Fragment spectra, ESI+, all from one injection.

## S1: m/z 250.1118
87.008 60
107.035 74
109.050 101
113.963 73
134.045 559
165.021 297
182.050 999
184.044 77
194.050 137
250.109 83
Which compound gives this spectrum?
C11H16N5S+; most likely C11H15N5S as [M+H]+. No structure assigned. Class: Imidazopyrimidines. RT = 4.6 min.
Possible structures for C11H15N5S [M+H]+ (probability): N-(3-methylbut-2-enyl)-2-methylsulfanyl-7H-purin-6-amine, CSc1nc(NCC=C(C)C)c2[nH]cnc2n1, p=34%; other, p=66%
Assigned peaks: 107.035 = C4H3N4+; 109.050 = C4H5N4+; 134.045 = C5H4N5+; 165.021 = C6H5N4S+ (C5H11N lost); 182.050 = C6H8N5S+ (C5H8 lost); 194.050 = C7H8N5S+ (C4H8 lost)

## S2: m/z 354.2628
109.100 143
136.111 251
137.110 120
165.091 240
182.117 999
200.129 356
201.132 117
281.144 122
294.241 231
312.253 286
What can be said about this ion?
Composition C20H36NO4+; not identified further. RT = 6.8 min.
Assigned peaks: 109.100 = C8H13+; 136.111 = C9H14N+; 165.091 = C10H13O2+; 182.117 = C10H16NO2+; 200.129 = C10H18NO3+; 294.241 = C18H32NO2+ (C2H4O2 lost); 312.253 = C18H34NO3+ (C2H2O lost)

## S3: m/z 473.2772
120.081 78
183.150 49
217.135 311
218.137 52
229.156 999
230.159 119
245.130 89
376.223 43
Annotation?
C25H37N4O5+; most likely C25H36N4O5 as [M+H]+. No structure assigned. RT = 3.7 min.
Possible structures for C25H36N4O5 [M+H]+ (probability): CCC(C)C(NC(=O)C1CCCN1C(=O)C(Cc1ccccc1)NC(=O)C1CCCN1)C(=O)O (in silico), p=19%; CC(C)CC(NC(=O)C1CCCN1C(=O)C(Cc1ccccc1)NC(=O)C1CCCN1)C(=O)O (in silico), p=3%; other, p=78%
Assigned peaks: 120.081 = C8H10N+; 183.150 = C10H19N2O+; 217.135 = C13H17N2O+; 245.130 = C14H17N2O2+; 376.223 = C20H30N3O4+ (C5H7NO lost)

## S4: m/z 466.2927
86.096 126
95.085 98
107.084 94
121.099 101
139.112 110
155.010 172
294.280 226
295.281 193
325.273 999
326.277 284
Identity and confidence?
LPE 17:1, C22H44NO7P, [M+H]+; lysophosphatidylethanolamine by its class-specific fragments. RT = 6.3 min.
Assigned peaks: 95.085 = C7H11+; 107.084 = C8H11+; 139.112 = C9H15O+; 155.010 = C3H8O5P+; 294.280 = C19H36NO+; 325.273 = C20H37O3+

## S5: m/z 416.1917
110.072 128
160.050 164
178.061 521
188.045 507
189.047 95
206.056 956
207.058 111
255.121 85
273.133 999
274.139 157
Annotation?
C20H26N5O5+; most likely C20H25N5O5 as [M+H]+. No structure assigned. Class: Carboxylic acids and derivatives. RT = 4.2 min.
Assigned peaks: 110.072 = C5H8N3+; 160.050 = C8H6N3O+; 178.061 = C8H8N3O2+; 188.045 = C9H6N3O2+; 206.056 = C9H8N3O3+; 255.121 = C13H19O5+; 273.133 = C14H17N4O2+

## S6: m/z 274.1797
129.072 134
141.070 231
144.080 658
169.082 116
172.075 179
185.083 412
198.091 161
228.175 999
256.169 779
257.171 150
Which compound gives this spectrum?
C17H24NO2+; most likely C17H23NO2 as [M+H]+. No structure assigned. RT = 5.1 min.
Assigned peaks: 141.070 = C11H9+; 144.080 = C10H10N+; 172.075 = C11H10NO+; 228.175 = C16H22N+ (CH2O2 lost); 256.169 = C17H22NO+ (H2O lost)

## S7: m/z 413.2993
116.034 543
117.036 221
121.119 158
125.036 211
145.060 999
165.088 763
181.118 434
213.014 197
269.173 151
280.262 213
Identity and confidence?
Composition C22H41N2O5+; not identified further. This ion alone may not settle the call. RT = 6.7 min.
Assigned peaks: 116.034 = C4H6NO3+; 125.036 = C5H5N2O2+; 145.060 = C5H9N2O3+; 165.088 = C5H13N2O4+; 181.118 = C6H17N2O4+; 269.173 = C15H25O4+; 280.262 = C18H34NO+

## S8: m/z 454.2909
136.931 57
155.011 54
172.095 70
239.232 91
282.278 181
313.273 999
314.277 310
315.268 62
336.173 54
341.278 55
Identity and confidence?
[M+H]+ of LPE 16:0, C21H44NO7P (rule-based lipid annotation). RT = 6.5 min.
Assigned peaks: 282.278 = C18H36NO+; 313.273 = C19H37O3+

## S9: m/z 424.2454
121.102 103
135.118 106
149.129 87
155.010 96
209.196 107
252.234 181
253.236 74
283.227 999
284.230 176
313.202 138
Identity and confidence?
lysophosphatidylethanolamine; LPE 14:1; C19H38NO7P; [M+H]+. Double-bond position and branching are not determined. RT = 5.6 min.
Assigned peaks: 121.102 = C9H13+; 135.118 = C10H15+; 155.010 = C3H8O5P+; 252.234 = C16H30NO+; 283.227 = C17H31O3+

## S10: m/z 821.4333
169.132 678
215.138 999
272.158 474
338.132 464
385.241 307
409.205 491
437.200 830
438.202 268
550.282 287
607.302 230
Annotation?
C38H61N8O12+; most likely C38H60N8O12 as [M+H]+. No structure assigned. Class: Polypeptides. RT = 3.8 min.
Possible structures for C38H60N8O12 [M+H]+ (probability): CC(C)CC(NC(=O)C(NC(=O)C1CCCN1C(=O)C(CCC(=O)O)NC(=O)C1CCC(=O)N1)C(C)C)C(=O)NCC(=O)N1CCCC1C(=O)NC(C(=O)O)C(C)C (in silico), p=20%; other, p=80%

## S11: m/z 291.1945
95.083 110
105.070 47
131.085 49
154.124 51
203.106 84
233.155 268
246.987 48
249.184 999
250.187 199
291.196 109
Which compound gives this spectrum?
Composition C18H27O3+; not identified further. RT = 6.5 min.
Assigned peaks: 105.070 = C8H9+; 131.085 = C10H11+; 203.106 = C13H15O2+ (C5H12O lost); 233.155 = C15H21O2+ (C3H6O lost); 249.184 = C16H25O2+ (C2H2O lost); 291.196 = precursor

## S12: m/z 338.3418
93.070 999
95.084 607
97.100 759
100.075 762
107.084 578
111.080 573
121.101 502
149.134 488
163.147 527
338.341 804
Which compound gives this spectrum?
Lipid FA 22:1 amide (C22H43NO, [M+H]+); chains and positions are not fixed. RT = 9.6 min.
Assigned peaks: 93.070 = C7H9+; 95.084 = C7H11+; 97.100 = C7H13+; 100.075 = C5H10NO+; 107.084 = C8H11+; 111.080 = C7H11O+; 121.101 = C9H13+; 149.134 = C11H17+; 163.147 = C12H19+; 338.341 = precursor

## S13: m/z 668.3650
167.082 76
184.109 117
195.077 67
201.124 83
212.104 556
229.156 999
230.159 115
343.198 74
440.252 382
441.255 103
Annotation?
C30H50N7O10+; most likely C30H49N7O10 as [M+H]+. No structure assigned. RT = 3.5 min.
Assigned peaks: 167.082 = C8H11N2O2+; 195.077 = C9H11N2O3+; 201.124 = C9H17N2O3+; 212.104 = C9H14N3O3+; 229.156 = C11H21N2O3+

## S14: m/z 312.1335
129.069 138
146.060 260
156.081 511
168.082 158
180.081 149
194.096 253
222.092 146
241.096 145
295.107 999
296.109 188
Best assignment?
Composition C17H18N3O3+; not identified further. RT = 4.2 min.
Assigned peaks: 129.069 = C10H9+; 146.060 = C9H8NO+; 156.081 = C11H10N+; 168.082 = C12H10N+; 180.081 = C13H10N+; 194.096 = C14H12N+; 222.092 = C15H12NO+ (C2H6N2O2 lost); 241.096 = C14H13N2O2+ (C3H5NO lost); 295.107 = C17H15N2O3+ (NH3 lost)

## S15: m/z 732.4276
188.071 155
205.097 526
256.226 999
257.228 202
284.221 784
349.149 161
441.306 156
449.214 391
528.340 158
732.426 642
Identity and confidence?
C36H58N7O9+; most likely C36H57N7O9 as [M+H]+. No structure assigned. Class: Polypeptides. RT = 4.9 min.
Assigned peaks: 188.071 = C11H10NO2+; 205.097 = C11H13N2O2+; 732.426 = precursor

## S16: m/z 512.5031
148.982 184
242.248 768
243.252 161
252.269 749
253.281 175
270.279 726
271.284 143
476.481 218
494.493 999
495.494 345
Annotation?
C32H66NO3+; most likely C32H65NO3 as [M+H]+. No structure assigned. Class: Sphingolipids. RT = 10.8 min.
Assigned peaks: 242.248 = C15H32NO+; 252.269 = C17H34N+; 270.279 = C17H36NO+; 476.481 = C32H62NO+ (2 H2O lost); 494.493 = C32H64NO2+ (H2O lost)

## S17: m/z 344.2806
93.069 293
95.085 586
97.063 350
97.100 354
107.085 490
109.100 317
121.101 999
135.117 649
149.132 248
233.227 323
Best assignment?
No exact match. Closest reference: FA 17:1 amide of glycine ([M+H]+ 326.2690), shifted by +18.0106 (+H2O). That gives C19H38NO4+. Probably water added: a hydrated form, or a less dehydrated ion of the same compound; the site is not known. The scaffold is a hypothesis. RT = 7.2 min.
Assigned peaks: 93.069 = C7H9+; 95.085 = C7H11+; 97.063 = C6H9O+; 97.100 = C7H13+; 107.085 = C8H11+; 109.100 = C8H13+; 121.101 = C9H13+; 135.117 = C10H15+; 149.132 = C11H17+; 233.227 = C17H29+

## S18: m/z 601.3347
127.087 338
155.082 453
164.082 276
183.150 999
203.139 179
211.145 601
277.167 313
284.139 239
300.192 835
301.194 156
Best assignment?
C30H45N6O7+; most likely C30H44N6O7 as [M+H]+. No structure assigned. Class: Polypeptides. RT = 3.7 min.
Possible structures for C30H44N6O7 [M+H]+ (probability): CC(C)CC(NC(=O)C1CCCN1C(=O)C(Cc1ccccc1)NC(=O)C1CCCN1C(=O)CN)C(=O)NC(C)C(=O)O (in silico), p=8%; CCC(C)C(NC(=O)C1CCCN1C(=O)C(Cc1ccccc1)NC(=O)C1CCCN1C(=O)CN)C(=O)NC(C)C(=O)O (in silico), p=4%; other, p=88%
Assigned peaks: 127.087 = C6H11N2O+; 155.082 = C7H11N2O2+; 164.082 = C8H10N3O+; 183.150 = C10H19N2O+; 203.139 = C9H19N2O3+; 211.145 = C11H19N2O2+; 284.139 = C16H18N3O2+; 300.192 = C14H26N3O4+

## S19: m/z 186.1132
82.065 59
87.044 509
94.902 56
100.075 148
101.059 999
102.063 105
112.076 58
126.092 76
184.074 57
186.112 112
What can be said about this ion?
Composition C9H16NO3+; not identified further. RT = 14.0 min.
Assigned peaks: 82.065 = C5H8N+; 87.044 = C4H7O2+ (C5H9NO lost); 100.075 = C5H10NO+ (C4H6O2 lost); 101.059 = C5H9O2+ (C4H7NO lost); 112.076 = C6H10NO+ (C3H6O2 lost); 126.092 = C7H12NO+ (C2H4O2 lost)

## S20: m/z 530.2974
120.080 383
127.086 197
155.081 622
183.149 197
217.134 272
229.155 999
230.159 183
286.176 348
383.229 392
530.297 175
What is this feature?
C27H40N5O6+; most likely C27H39N5O6 as [M+H]+. No structure assigned. Class: Polypeptides. RT = 3.7 min.
Possible structures for C27H39N5O6 [M+H]+ (probability): CCC(C)C(NC(=O)C1CCCN1C(=O)CNC(=O)C1CCCN1C(=O)C(N)Cc1ccccc1)C(=O)O, p=30%; CC(C)CC(NC(=O)C1CCCN1C(=O)CNC(=O)C1CCCN1C(=O)C(N)Cc1ccccc1)C(=O)O (in silico), p=7%; other, p=63%
Assigned peaks: 120.080 = C8H10N+; 127.086 = C6H11N2O+; 155.081 = C7H11N2O2+; 183.149 = C10H19N2O+; 217.134 = C13H17N2O+; 229.155 = C11H21N2O3+; 286.176 = C13H24N3O4+; 530.297 = precursor

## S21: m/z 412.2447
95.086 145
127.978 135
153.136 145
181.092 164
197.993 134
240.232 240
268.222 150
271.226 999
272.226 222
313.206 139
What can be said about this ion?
Fragments are those of a lysophosphatidylethanolamine. Mass fits LPE 13:0, C18H38NO7P, as [M+H]+. RT = 5.6 min.
Assigned peaks: 95.086 = C7H11+; 240.232 = C15H30NO+; 271.226 = C16H31O3+

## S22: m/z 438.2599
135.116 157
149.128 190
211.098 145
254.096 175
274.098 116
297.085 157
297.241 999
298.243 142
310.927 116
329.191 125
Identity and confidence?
Fragments are those of a lysophosphatidylethanolamine. Mass fits LPE 15:1, C20H40NO7P, as [M+H]+. RT = 5.7 min.
Assigned peaks: 135.116 = C10H15+; 211.098 = C11H15O4+; 297.241 = C18H33O3+; 329.191 = C17H30O4P+

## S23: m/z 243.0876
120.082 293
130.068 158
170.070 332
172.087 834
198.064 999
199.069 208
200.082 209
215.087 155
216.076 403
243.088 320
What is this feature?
[M+H]+ of C12H10N4O2. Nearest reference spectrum lumichrome, Cc1cc2nc3[nH]c(=O)[nH]c(=O)c3nc2cc1C; the fit is partial, so an isomer is as likely. Compound class: Pteridines and derivatives. RT = 3.7 min.
Assigned peaks: 170.070 = C10H8N3+ (C2H3NO2 lost); 172.087 = C10H10N3+ (C2HNO2 lost); 198.064 = C11H8N3O+ (CH3NO lost); 200.082 = C11H10N3O+ (HNCO lost); 216.076 = C11H10N3O2+ (HCN lost); 243.088 = precursor

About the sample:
Source given for the study: environmental samples
MS platform: maXis
Preparation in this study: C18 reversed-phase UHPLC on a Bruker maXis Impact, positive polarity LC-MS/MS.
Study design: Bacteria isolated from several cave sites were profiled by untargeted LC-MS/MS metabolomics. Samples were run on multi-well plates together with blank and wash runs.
Sample metadata: material: bacterial isolate; setting: cave
Data set: Cave Bacteria Metabolic Profiling
